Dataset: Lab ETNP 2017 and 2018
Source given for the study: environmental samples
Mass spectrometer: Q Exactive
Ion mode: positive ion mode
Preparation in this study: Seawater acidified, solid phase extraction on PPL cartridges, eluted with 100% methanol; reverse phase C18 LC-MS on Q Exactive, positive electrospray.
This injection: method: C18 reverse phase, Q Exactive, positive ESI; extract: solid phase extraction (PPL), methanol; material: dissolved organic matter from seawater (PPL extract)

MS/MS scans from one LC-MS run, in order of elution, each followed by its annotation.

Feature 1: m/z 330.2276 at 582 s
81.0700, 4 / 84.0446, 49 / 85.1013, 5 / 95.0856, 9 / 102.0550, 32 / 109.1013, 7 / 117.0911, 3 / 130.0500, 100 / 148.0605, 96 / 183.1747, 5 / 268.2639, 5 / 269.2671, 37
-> [M+H]+ of glutamate dodecanoic acid (C17H31NO5); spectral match. CCCCCCCCCCCC(=O)NC(CCC(=O)O)C(=O)O Chain, branch and double-bond positions are not determined.
Peaks: 81.0700 = C6H9+ | 84.0446 = C4H6NO+ | 85.1013 = C6H13+ | 95.0856 = C7H11+ | 102.0550 = C4H8NO2+ | 109.1013 = C8H13+ | 130.0500 = C5H8NO3+ | 148.0605 = C5H10NO4+ | 183.1747 = C12H23O+

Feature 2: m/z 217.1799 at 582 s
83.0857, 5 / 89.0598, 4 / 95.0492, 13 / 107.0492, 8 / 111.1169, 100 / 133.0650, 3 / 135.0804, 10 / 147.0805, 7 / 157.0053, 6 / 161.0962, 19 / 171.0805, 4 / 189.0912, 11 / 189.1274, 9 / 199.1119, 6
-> Ion C12H25O3+, likely [M+H]+ of C12H24O3; structure open. Estimated probability 0.96.
Peaks: 83.0857 = C6H11+ | 95.0492 = C6H7O+ | 111.1169 = C8H15+

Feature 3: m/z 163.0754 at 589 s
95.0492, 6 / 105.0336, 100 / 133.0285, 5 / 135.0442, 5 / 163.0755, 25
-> Composition C10H11O2+; not identified further. Estimated probability 1.00.
Peaks: 95.0492 = C6H7O+ loss of C4H4O | 105.0336 = C7H5O+ loss of C3H6O | 133.0285 = C8H5O2+ loss of C2H6 | 135.0442 = C8H7O2+ loss of C2H4 | 163.0755 = C10H11O2+ precursor

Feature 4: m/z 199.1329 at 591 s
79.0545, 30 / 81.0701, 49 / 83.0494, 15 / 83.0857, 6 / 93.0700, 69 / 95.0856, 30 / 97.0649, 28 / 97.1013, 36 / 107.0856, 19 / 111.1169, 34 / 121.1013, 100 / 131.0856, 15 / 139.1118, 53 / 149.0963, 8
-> Composition C11H19O3+; not identified further. Estimated probability 1.00.
Peaks: 79.0545 = C6H7+ | 81.0701 = C6H9+ | 83.0494 = C5H7O+ | 83.0857 = C6H11+ | 93.0700 = C7H9+ | 95.0856 = C7H11+ | 97.0649 = C6H9O+ | 97.1013 = C7H13+ | 107.0856 = C8H11+ loss of C3H8O3 | 111.1169 = C8H15+ loss of C3H4O3 | 121.1013 = C9H13+ loss of C2H6O3 | 131.0856 = C10H11+ loss of CH8O3 | 139.1118 = C9H15O+ loss of C2H4O2 | 149.0963 = C10H13O+ loss of CH6O2

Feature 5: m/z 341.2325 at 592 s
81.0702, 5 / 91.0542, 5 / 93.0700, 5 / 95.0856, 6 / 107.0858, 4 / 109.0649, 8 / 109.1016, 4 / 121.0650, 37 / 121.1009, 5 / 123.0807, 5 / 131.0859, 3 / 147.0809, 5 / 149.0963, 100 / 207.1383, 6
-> Tentative composition C19H33O5+. Estimated probability 0.69.
Peaks: 81.0702 = C6H9+ | 91.0542 = C7H7+ | 93.0700 = C7H9+ | 95.0856 = C7H11+ | 109.0649 = C7H9O+ | 109.1016 = C8H13+ | 121.0650 = C8H9O+ | 121.1009 = C9H13+ | 123.0807 = C8H11O+ | 147.0809 = C10H11O+ | 149.0963 = C10H13O+ | 207.1383 = C13H19O2+
